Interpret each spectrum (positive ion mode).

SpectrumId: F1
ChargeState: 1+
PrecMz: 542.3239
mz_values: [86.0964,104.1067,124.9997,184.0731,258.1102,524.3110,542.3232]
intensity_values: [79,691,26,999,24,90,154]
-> Fragments are those of a lysophosphatidylcholine. Mass fits LPC 20:5, C28H48NO7P, as [M+H]+. tR 1.9 min. Energy setting: 30.
Peaks:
  86.0964: C5H12N+
  104.1067: C5H14NO+
  184.0731: C5H15NO4P+
  542.3232: C28H49NO7P+ precursor

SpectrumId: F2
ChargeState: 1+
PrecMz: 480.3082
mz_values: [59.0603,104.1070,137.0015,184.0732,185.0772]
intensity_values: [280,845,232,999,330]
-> LPC 15:1, C23H46NO7P, [M+H]+; lysophosphatidylcholine by its class-specific fragments. tR 1.9 min. Energy setting: 30.
Peaks:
  104.1070: C5H14NO+
  184.0732: C5H15NO4P+

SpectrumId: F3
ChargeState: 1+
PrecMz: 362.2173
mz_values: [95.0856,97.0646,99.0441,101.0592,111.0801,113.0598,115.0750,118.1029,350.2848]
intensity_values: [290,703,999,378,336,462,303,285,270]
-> The ion is C17H32NO7+. tR 1.7 min. Energy setting: 30.
Peaks:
  95.0856: C7H11+
  97.0646: C6H9O+
  99.0441: C5H7O2+
  101.0592: C5H9O2+
  111.0801: C7H11O+
  113.0598: C6H9O2+
  115.0750: C6H11O2+

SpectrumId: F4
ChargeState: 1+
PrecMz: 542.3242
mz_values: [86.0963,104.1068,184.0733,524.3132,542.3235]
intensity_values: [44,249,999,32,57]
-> LPC 20:5, C28H48NO7P, [M+H]+; lysophosphatidylcholine by its class-specific fragments. tR 1.7 min. Energy setting: 30.
Peaks:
  86.0963: C5H12N+
  104.1068: C5H14NO+
  184.0733: C5H15NO4P+
  542.3235: C28H49NO7P+ precursor

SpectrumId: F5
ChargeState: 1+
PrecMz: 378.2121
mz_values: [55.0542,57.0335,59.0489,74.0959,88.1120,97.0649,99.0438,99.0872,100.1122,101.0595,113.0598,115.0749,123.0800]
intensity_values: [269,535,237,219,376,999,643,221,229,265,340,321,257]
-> The ion is C17H32NO8+. tR 1.9 min. Energy setting: 30.
Peaks:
  55.0542: C4H7+
  57.0335: C3H5O+
  59.0489: C3H7O+
  97.0649: C6H9O+
  99.0438: C5H7O2+
  101.0595: C5H9O2+
  113.0598: C6H9O2+
  115.0749: C6H11O2+
  123.0800: C8H11O+

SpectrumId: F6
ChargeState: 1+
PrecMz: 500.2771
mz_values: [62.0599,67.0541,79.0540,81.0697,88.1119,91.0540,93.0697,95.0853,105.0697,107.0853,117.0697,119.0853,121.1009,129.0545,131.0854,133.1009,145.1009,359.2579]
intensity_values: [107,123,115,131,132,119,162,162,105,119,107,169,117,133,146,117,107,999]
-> lysophosphatidylethanolamine; LPE 20:5; C25H42NO7P; [M+H]+. tR 1.9 min. Energy setting: 30.
Peaks:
  62.0599: C2H8NO+
  67.0541: C5H7+
  79.0540: C6H7+
  81.0697: C6H9+
  88.1119: C5H14N+
  91.0540: C7H7+
  93.0697: C7H9+
  95.0853: C7H11+
  105.0697: C8H9+
  107.0853: C8H11+
  117.0697: C9H9+
  119.0853: C9H11+
  121.1009: C9H13+
  129.0545: C6H9O3+
  131.0854: C10H11+
  133.1009: C10H13+
  145.1009: C11H13+
  359.2579: C23H35O3+

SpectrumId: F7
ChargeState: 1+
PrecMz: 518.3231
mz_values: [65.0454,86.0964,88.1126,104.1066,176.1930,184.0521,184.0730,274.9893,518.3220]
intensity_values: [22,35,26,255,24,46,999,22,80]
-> Lipid: LPC 18:3 (C26H48NO7P, [M+H]+). tR 1.8 min. Energy setting: 30.
Peaks:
  104.1066: C5H14NO+
  184.0730: C5H15NO4P+
  518.3220: C26H49NO7P+ precursor

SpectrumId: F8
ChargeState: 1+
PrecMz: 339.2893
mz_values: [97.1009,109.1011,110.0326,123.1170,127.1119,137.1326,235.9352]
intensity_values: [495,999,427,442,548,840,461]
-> The ion is C21H39O3+. tR 1.8 min. Energy setting: 30.
Peaks:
  97.1009: C7H13+
  109.1011: C8H13+
  123.1170: C9H15+
  127.1119: C8H15O+
  137.1326: C10H17+

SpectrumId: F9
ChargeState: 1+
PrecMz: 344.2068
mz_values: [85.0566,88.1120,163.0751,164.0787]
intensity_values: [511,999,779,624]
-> The ion is C17H30NO6+. This ion alone may not settle the call. tR 1.8 min. Energy setting: 30.
Peaks:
  88.1120: C5H14N+
  163.0751: C10H11O2+

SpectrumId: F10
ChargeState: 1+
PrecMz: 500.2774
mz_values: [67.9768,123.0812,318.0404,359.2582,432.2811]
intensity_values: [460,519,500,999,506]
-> lysophosphatidylethanolamine; LPE 20:5; C25H42NO7P; [M+H]+. tR 2.0 min. Energy setting: 30.
Peaks:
  123.0812: C8H11O+
  359.2582: C23H35O3+

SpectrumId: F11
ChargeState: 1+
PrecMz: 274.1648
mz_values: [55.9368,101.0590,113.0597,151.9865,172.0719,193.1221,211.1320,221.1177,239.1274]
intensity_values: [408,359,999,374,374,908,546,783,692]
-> C13H24NO5+; most likely C13H20O5 as [M+NH4]+. No structure assigned. tR 1.7 min. Energy setting: 30.
Peaks:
  101.0590: C5H9O2+
  113.0597: C6H9O2+
  193.1221: C12H17O2+
  211.1320: C12H19O3+
  221.1177: C13H17O3+
  239.1274: C13H19O4+

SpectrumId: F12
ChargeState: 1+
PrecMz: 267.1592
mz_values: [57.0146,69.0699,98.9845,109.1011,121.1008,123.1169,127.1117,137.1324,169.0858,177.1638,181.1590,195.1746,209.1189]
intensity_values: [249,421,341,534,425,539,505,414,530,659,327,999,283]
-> The ion is C15H23O4+. tR 1.7 min. Energy setting: 30.
Peaks:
  69.0699: C5H9+
  109.1011: C8H13+
  121.1008: C9H13+
  123.1169: C9H15+
  127.1117: C8H15O+
  137.1324: C10H17+
  169.0858: C9H13O3+
  177.1638: C13H21+
  181.1590: C12H21O+
  195.1746: C13H23O+

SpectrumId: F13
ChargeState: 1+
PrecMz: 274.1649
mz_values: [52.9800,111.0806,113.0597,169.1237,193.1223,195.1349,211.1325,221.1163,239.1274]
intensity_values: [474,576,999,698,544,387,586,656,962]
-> C13H24NO5+; most likely C13H20O5 as [M+NH4]+. No structure assigned. tR 2.0 min. Energy setting: 30.
Peaks:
  111.0806: C7H11O+
  113.0597: C6H9O2+
  193.1223: C12H17O2+
  211.1325: C12H19O3+
  221.1163: C13H17O3+
  239.1274: C13H19O4+

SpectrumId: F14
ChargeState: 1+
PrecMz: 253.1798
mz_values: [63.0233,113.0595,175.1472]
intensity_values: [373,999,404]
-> The ion is C15H25O3+. tR 1.8 min. Energy setting: 30.
Peaks:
  63.0233: C5H3+
  113.0595: C6H9O2+
  175.1472: C13H19+

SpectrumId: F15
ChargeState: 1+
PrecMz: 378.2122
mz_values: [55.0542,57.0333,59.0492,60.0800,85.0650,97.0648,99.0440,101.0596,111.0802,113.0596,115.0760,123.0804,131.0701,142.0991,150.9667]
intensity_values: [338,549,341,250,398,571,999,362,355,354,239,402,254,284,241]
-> The ion is C17H32NO8+. tR 1.7 min. Energy setting: 30.
Peaks:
  55.0542: C4H7+
  57.0333: C3H5O+
  59.0492: C3H7O+
  85.0650: C5H9O+
  97.0648: C6H9O+
  99.0440: C5H7O2+
  101.0596: C5H9O2+
  111.0802: C7H11O+
  113.0596: C6H9O2+
  115.0760: C6H11O2+
  123.0804: C8H11O+
  131.0701: C6H11O3+

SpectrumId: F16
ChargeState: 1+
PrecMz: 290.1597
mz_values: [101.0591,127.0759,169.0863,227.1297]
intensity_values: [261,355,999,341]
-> The ion is C13H24NO6+. tR 1.9 min. Energy setting: 30.
Peaks:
  101.0591: C5H9O2+
  127.0759: C7H11O2+
  169.0863: C9H13O3+

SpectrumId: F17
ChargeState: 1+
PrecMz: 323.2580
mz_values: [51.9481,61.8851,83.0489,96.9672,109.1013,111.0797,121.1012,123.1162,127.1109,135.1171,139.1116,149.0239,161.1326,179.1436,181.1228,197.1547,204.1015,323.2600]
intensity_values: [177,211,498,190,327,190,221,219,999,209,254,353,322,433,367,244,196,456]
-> The ion is C20H35O3+. tR 1.9 min. Energy setting: 30.
Peaks:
  83.0489: C5H7O+
  109.1013: C8H13+
  111.0797: C7H11O+
  121.1012: C9H13+
  123.1162: C9H15+
  127.1109: C8H15O+
  135.1171: C10H15+
  139.1116: C9H15O+
  161.1326: C12H17+
  179.1436: C12H19O+
  181.1228: C11H17O2+
  323.2600: C20H35O3+ precursor

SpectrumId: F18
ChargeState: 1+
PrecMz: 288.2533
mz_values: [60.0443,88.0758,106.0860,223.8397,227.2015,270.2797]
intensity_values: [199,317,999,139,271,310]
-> Lauryl diethanolamide, CCCCCCCCCCCC(=O)N(CCO)CCO or a close isomer (C16H33NO3, [M+H]+). Class: Fatty Acyls. tR 2.1 min. Energy setting: 30.
Structure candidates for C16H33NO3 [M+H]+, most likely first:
  Lauryl diethanolamide, CCCCCCCCCCCC(=O)N(CCO)CCO, p=0.15
  something else, p=0.85
Peaks:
  60.0443: C2H6NO+
  88.0758: C4H10NO+
  106.0860: C4H12NO2+

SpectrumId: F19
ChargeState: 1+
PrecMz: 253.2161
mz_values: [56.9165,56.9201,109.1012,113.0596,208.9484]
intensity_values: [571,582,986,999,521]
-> The ion is C16H29O2+. tR 1.9 min. Energy setting: 30.
Peaks:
  109.1012: C8H13+
  113.0596: C6H9O2+

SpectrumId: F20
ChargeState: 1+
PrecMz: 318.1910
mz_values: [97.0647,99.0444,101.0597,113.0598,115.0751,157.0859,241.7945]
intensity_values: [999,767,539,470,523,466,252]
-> C15H28NO6+; most likely C15H24O6 as [M+NH4]+. No structure assigned. tR 2.0 min. Energy setting: 30.
Peaks:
  97.0647: C6H9O+
  99.0444: C5H7O2+
  101.0597: C5H9O2+
  113.0598: C6H9O2+
  115.0751: C6H11O2+
  157.0859: C8H13O3+

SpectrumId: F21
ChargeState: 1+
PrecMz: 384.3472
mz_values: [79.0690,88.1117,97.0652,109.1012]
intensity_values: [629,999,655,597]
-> The ion is C23H46NO3+. tR 1.9 min. Energy setting: 30.
Structure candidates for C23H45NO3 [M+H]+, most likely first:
  18-oxo-18-(pentylamino)octadecanoic acid, CCCCCNC(=O)CCCCCCCCCCCCCCCCC(=O)O, p=0.35
  something else, p=0.65
Peaks:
  88.1117: C5H14N+
  97.0652: C6H9O+
  109.1012: C8H13+

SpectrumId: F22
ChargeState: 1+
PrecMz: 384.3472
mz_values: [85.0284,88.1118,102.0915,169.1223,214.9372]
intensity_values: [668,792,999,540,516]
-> The ion is C23H46NO3+. tR 1.8 min. Energy setting: 30.
Structure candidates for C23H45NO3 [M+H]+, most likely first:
  Serinolamide A, CCCCCCCCCCCCCC=CCCC(=O)N(C)C(CO)COC, p=0.25
  something else, p=0.75
Peaks:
  85.0284: C4H5O2+
  88.1118: C5H14N+
  102.0915: C5H12NO+
  169.1223: C10H17O2+

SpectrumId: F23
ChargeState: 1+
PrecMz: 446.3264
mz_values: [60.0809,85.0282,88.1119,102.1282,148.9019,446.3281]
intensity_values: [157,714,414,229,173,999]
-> The ion is C27H44NO4+. tR 1.8 min. Energy setting: 30.
Peaks:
  60.0809: C3H10N+
  85.0282: C4H5O2+
  88.1119: C5H14N+
  102.1282: C6H16N+
  446.3281: C27H44NO4+ precursor

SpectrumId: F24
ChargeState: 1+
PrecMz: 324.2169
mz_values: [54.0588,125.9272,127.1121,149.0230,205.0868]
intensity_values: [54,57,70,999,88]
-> The ion is C18H30NO4+. Class: Benzene and substituted derivatives. tR 2.0 min. Energy setting: 30.
Peaks:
  127.1121: C8H15O+
  149.0230: C8H5O3+

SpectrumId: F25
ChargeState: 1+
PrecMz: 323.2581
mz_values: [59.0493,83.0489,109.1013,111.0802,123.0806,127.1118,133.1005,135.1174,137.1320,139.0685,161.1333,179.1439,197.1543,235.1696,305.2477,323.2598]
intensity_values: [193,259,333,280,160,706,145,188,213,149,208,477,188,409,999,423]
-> The ion is C20H35O3+. tR 1.7 min. Energy setting: 30.
Peaks:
  59.0493: C3H7O+
  83.0489: C5H7O+
  109.1013: C8H13+
  111.0802: C7H11O+
  123.0806: C8H11O+
  127.1118: C8H15O+
  133.1005: C10H13+
  135.1174: C10H15+
  137.1320: C10H17+
  197.1543: C12H21O2+
  235.1696: C15H23O2+
  305.2477: C20H33O2+
  323.2598: C20H35O3+ precursor

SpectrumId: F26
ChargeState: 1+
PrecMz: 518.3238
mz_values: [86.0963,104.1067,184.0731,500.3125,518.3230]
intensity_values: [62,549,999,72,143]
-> Lipid: LPC 18:3 (C26H48NO7P, [M+H]+). tR 1.9 min. Energy setting: 30.
Peaks:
  86.0963: C5H12N+
  104.1067: C5H14NO+
  184.0731: C5H15NO4P+
  500.3125: C26H47NO6P+
  518.3230: C26H49NO7P+ precursor

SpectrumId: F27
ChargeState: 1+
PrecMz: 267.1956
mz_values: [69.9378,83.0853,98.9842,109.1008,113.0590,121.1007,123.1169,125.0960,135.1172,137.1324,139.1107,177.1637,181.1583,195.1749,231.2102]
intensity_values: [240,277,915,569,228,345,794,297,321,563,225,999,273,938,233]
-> The ion is C16H27O3+. tR 1.8 min. Energy setting: 30.
Peaks:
  83.0853: C6H11+
  109.1008: C8H13+
  113.0590: C6H9O2+
  121.1007: C9H13+
  123.1169: C9H15+
  125.0960: C8H13O+
  135.1172: C10H15+
  137.1324: C10H17+
  139.1107: C9H15O+
  177.1637: C13H21+
  181.1583: C12H21O+
  195.1749: C13H23O+

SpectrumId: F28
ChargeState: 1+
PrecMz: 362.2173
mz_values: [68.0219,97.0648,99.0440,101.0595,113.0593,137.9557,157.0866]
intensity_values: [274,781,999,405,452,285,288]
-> The ion is C17H32NO7+. tR 1.8 min. Energy setting: 30.
Structure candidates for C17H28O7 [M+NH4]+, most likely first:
  [6-oxo-6-(2-prop-2-enoyloxyethoxy)hexyl] 6-hydroxyhexanoate, C=CC(=O)OCCOC(=O)CCCCCOC(=O)CCCCCO, p=0.11
  C=CC(=O)OCCCOC(C1COC(C)(C)O1)C1COC(C)(C)O1, p=0.04
  something else, p=0.85
Peaks:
  97.0648: C6H9O+
  99.0440: C5H7O2+
  101.0595: C5H9O2+
  113.0593: C6H9O2+
  157.0866: C8H13O3+

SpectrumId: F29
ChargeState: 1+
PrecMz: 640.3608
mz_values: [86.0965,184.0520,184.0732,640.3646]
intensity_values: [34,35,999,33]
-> Unknown. tR 1.7 min. Energy setting: 30.

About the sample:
Organism: Caenorhabditis elegans
Acquired on: Thermo Orbitrap ID-X Tribrid
Sample metadata: method: positive mode lipidomics, C18; medium: NGM plates with OP50, 51 mM NaCl; time: day 1 adult; genotype: osm-8(dr170) mutant; material: whole worms (day 1 adults); sample source: C.Elegans tissue
Project: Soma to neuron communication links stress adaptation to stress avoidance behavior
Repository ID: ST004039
